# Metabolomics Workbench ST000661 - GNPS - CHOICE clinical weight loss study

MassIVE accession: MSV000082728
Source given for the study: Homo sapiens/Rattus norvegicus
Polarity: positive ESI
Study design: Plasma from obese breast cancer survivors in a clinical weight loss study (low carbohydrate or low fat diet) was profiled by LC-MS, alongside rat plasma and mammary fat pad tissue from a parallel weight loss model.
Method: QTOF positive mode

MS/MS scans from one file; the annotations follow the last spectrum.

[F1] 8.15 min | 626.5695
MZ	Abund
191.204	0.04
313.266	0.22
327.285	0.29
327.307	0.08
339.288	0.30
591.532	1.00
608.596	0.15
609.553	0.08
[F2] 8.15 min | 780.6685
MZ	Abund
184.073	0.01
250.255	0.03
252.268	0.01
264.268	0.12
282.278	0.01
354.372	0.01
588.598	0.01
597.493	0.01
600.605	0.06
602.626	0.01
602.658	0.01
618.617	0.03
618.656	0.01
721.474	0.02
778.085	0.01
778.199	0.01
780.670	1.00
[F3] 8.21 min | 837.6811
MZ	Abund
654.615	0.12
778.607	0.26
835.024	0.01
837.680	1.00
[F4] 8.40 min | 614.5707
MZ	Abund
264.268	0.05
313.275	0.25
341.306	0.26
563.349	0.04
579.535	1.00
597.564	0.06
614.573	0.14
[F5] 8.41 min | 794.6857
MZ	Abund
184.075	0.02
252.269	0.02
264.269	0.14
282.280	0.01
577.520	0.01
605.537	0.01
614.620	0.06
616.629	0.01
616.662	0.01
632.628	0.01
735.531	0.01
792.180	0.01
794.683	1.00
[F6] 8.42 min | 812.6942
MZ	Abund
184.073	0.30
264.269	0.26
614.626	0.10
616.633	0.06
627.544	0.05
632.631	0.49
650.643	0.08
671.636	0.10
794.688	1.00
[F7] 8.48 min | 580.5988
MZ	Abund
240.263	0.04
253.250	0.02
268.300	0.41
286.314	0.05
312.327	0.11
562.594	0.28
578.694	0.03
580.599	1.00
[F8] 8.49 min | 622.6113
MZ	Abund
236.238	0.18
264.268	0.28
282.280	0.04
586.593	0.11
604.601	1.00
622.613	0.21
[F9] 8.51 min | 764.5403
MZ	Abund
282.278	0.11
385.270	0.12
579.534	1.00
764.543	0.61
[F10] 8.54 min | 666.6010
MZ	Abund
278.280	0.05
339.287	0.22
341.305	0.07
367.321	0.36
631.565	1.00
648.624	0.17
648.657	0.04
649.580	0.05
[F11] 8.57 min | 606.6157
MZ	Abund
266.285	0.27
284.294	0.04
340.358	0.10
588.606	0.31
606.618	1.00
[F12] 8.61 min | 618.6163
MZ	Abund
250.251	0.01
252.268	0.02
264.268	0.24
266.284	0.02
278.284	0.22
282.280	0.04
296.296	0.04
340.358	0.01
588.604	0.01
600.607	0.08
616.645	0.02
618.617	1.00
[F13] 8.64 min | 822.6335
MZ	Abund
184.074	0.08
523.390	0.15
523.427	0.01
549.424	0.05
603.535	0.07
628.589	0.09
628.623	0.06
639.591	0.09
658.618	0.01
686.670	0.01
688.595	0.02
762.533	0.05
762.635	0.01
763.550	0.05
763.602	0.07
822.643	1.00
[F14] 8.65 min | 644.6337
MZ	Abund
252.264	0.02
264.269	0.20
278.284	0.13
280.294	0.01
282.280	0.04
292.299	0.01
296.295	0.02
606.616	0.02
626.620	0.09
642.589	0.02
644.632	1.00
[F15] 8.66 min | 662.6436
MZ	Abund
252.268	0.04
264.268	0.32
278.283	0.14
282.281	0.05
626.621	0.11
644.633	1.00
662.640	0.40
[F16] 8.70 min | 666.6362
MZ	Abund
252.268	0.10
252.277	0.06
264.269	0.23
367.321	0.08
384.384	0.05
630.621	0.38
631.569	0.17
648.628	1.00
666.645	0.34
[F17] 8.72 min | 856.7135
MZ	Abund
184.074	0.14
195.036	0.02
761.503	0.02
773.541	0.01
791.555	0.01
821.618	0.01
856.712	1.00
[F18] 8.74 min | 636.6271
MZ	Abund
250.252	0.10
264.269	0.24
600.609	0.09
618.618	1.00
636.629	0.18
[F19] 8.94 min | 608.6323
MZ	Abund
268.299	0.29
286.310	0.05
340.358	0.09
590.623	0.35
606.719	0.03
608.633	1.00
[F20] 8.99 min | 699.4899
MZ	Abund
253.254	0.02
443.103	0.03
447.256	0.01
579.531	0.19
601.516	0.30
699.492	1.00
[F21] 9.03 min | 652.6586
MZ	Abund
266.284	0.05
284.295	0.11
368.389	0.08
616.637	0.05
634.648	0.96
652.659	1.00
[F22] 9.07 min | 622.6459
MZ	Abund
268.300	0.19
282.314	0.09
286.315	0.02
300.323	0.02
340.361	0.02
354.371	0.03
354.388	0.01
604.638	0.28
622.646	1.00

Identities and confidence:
F1 (626.5695): Ion C38H76NO5+, likely [M+NH4]+ of C38H72O5; structure open. Likely class: Glycerolipids.
Peak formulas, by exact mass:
- 327.307 C24H39+
- 339.288 C21H39O3+
- 591.532 C38H71O4+
F2 (780.6685): Ion C47H90NO7+, likely [M+H-H2O]+ of C47H91NO8; structure open.
Peak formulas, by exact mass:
- 252.268 C17H34N+
- 264.268 C18H34N+
- 282.278 C18H36NO+
- 354.372 C23H48NO+
- 600.605 C41H78NO+
- 602.626 C41H80NO+
- 602.658 C42H84N+
- 618.617 C41H80NO2+
- 618.656 C42H84NO+
- 780.670 C47H90NO7+ (precursor)
F3 (837.6811): [M+Na]+ of SM 42:1;O2, C47H95N2O6P.
Peak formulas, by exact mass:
- 778.607 C44H86NNaO6P+
- 837.680 C47H95N2NaO6P+ (precursor)
F4 (614.5707): Fragments are those of a diacylglycerol. Mass fits DG 16:0_18:0, C37H72O5, as [M+NH4]+.
Peak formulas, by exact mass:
- 264.268 C18H34N+
- 313.275 C19H37O3+
- 341.306 C21H41O3+
- 579.535 C37H71O4+
- 614.573 C37H76NO5+ (precursor)
F5 (794.6857): Ion C48H92NO7+, likely [M+H-H2O]+ of C48H93NO8; structure open. Likely class: Sphingolipids.
Peak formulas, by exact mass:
- 184.075 C12H10NO+
- 252.269 C17H34N+
- 264.269 C18H34N+
- 282.280 C18H36NO+
- 577.520 C37H69O4+
- 605.537 C35H73O7+
- 614.620 C42H80NO+
- 794.683 C48H92NO7+ (precursor)
F6 (812.6942): Ion C48H94NO8+, likely [M+H]+ of C48H93NO8; structure open. Likely class: Sphingolipids.
Peak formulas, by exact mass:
- 184.073 C9H12O4+•
- 264.269 C18H34N+
- 614.626 C42H80NO+
- 632.631 C42H82NO2+
- 650.643 C42H84NO3+
- 671.636 C45H83O3+
- 794.688 C48H92NO7+
F7 (580.5988): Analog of Cer 38:0;O2; mass difference -15.9949, -O. Likely C38H77NO2, observed as [M+H]+. The formula is firmer than the structure.
Peak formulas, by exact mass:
- 268.300 C18H38N+
- 312.327 C20H42NO+
- 580.599 C38H78NO2+ (precursor)
F8 (622.6113): Ion C40H80NO3+, likely [M+H]+ of C40H79NO3; structure open. Likely class: Sphingolipids.
Peak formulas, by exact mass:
- 236.238 C16H30N+
- 264.268 C18H34N+
- 282.280 C18H36NO+
- 586.593 C40H76NO+
- 604.601 C40H78NO2+
- 622.613 C40H80NO3+ (precursor)
F9 (764.5403): Level 3: PS 34:0 | C40H78NO10P | [M+H]+.
Peak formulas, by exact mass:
- 282.278 C18H36NO+
- 385.270 C18H42O6P+
- 579.534 C37H71O4+
- 764.543 C40H79NO10P+ (precursor)
F10 (666.6010): Fragments are those of a diacylglycerol. Mass fits DG 18:1_20:1, C41H76O5, as [M+NH4]+. Double-bond positions are not determined.
Peak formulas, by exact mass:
- 341.305 C21H41O3+
- 367.321 C23H43O3+
- 631.565 C41H75O4+
- 649.580 C41H77O5+
F11 (606.6157): The ion is C40H80NO2+. Likely class: Sphingolipids.
Peak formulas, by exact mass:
- 266.285 C18H36N+
- 284.294 C18H38NO+
- 340.358 C22H46NO+
- 588.606 C40H78NO+
- 606.618 C40H80NO2+ (precursor)
F12 (618.6163): Level 3: Cer 41:1;O2 | C41H81NO3 | [M+H-H2O]+. Sum composition; the individual chains are not resolved.
Peak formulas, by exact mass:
- 252.268 C17H34N+
- 264.268 C18H34N+
- 266.284 C18H36N+
- 278.284 C19H36N+
- 282.280 C18H36NO+
- 296.296 C19H38NO+
- 340.358 C22H46NO+
- 600.607 C41H78NO+
- 618.617 C41H80NO2+ (precursor)
F13 (822.6335): Lipid: PC O-40:5 (C48H88NO7P, [M+H]+).
Peak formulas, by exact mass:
- 184.074 C5H15NO4P+
- 523.390 C31H56O4P+
- 523.427 C32H60O3P+
- 603.535 C39H71O4+
- 628.623 C39H82NO4+
- 763.602 C46H84O6P+
- 822.643 C48H89NO7P+ (precursor)
F14 (644.6337): The ion is C43H82NO2+. Likely class: Sphingolipids.
Peak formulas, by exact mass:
- 264.269 C18H34N+
- 278.284 C19H36N+
- 282.280 C18H36NO+
- 292.299 C20H38N+
- 296.295 C19H38NO+
- 606.616 C40H80NO2+
- 644.632 C43H82NO2+ (precursor)
F15 (662.6436): Fragments are those of a ceramide. Mass fits Cer 43:2;O2, C43H83NO3, as [M+H]+.
Peak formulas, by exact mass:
- 252.268 C17H34N+
- 264.268 C18H34N+
- 278.283 C19H36N+
- 282.281 C18H36NO+
- 626.621 C43H80NO+
- 644.633 C43H82NO2+
- 662.640 C43H84NO3+ (precursor)
F16 (666.6362): [M+H]+ of Cer 42:1;O3, C42H83NO4.
Peak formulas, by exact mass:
- 252.268 C17H34N+
- 264.269 C18H34N+
- 367.321 C23H43O3+
- 384.384 C24H50NO2+
- 630.621 C42H80NO2+
- 648.628 C42H82NO3+
- 666.645 C42H84NO4+ (precursor)
F17 (856.7135): Level 3: PC O-42:2 | C50H98NO7P | [M+H]+.
Peak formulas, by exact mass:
- 184.074 C5H15NO4P+
- 856.712 C50H99NO7P+ (precursor)
F18 (636.6271): Ion C41H82NO3+, likely [M+H]+ of C41H81NO3; structure open. Likely class: Sphingolipids.
Peak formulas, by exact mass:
- 250.252 C17H32N+
- 264.269 C18H34N+
- 600.609 C41H78NO+
- 618.618 C41H80NO2+
- 636.629 C41H82NO3+ (precursor)
F19 (608.6323): Ion C40H82NO2+, likely [M+H]+ of C40H81NO2; structure open. Likely class: Fatty Acyls.
Peak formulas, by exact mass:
- 268.299 C18H38N+
- 286.310 C18H40NO+
- 340.358 C22H46NO+
- 590.623 C40H80NO+
- 608.633 C40H82NO2+ (precursor)
Possible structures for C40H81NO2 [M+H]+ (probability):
- N-[(2S,3R)-3-hydroxyoctadecan-2-yl]docosanamide, CCCCCCCCCCCCCCCCCCCCCC(=O)NC(C)C(O)CCCCCCCCCCCCCCC 0.30
- CCCCCCCCCCCCCCCCCCCCCC(=O)NC(CO)CCCCCCCCCCCCCCCC (in silico) 0.05
- something else 0.65
F20 (699.4899): Ion C37H73NaO8P+, likely [M+Na]+ of C37H73O8P; structure open. Likely class: Glycerophospholipids.
Peak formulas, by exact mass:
- 253.254 C17H33O+
- 579.531 C35H72NaO4+
- 601.516 C37H70NaO4+
- 699.492 C37H73NaO8P+ (precursor)
F21 (652.6586): C42H85NO3, seen as [M+H]+: Cer 42:0;O2. Belongs to ceramide.
Peak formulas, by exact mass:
- 266.284 C18H36N+
- 284.295 C18H38NO+
- 368.389 C24H50NO+
- 616.637 C42H82NO+
- 634.648 C42H84NO2+
- 652.659 C42H86NO3+ (precursor)
F22 (622.6459): Ion C41H84NO2+, likely [M+H]+ of C41H83NO2; structure open.
Peak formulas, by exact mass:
- 268.300 C18H38N+
- 282.314 C19H40N+
- 604.638 C41H82NO+
- 622.646 C41H84NO2+ (precursor)
Possible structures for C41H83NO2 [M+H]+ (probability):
- CCCCCCCCCCCCCCCCCCCCCCC(=O)NC(C)C(O)CCCCCCCCCCCCCCC (in silico) 0.11
- something else 0.89
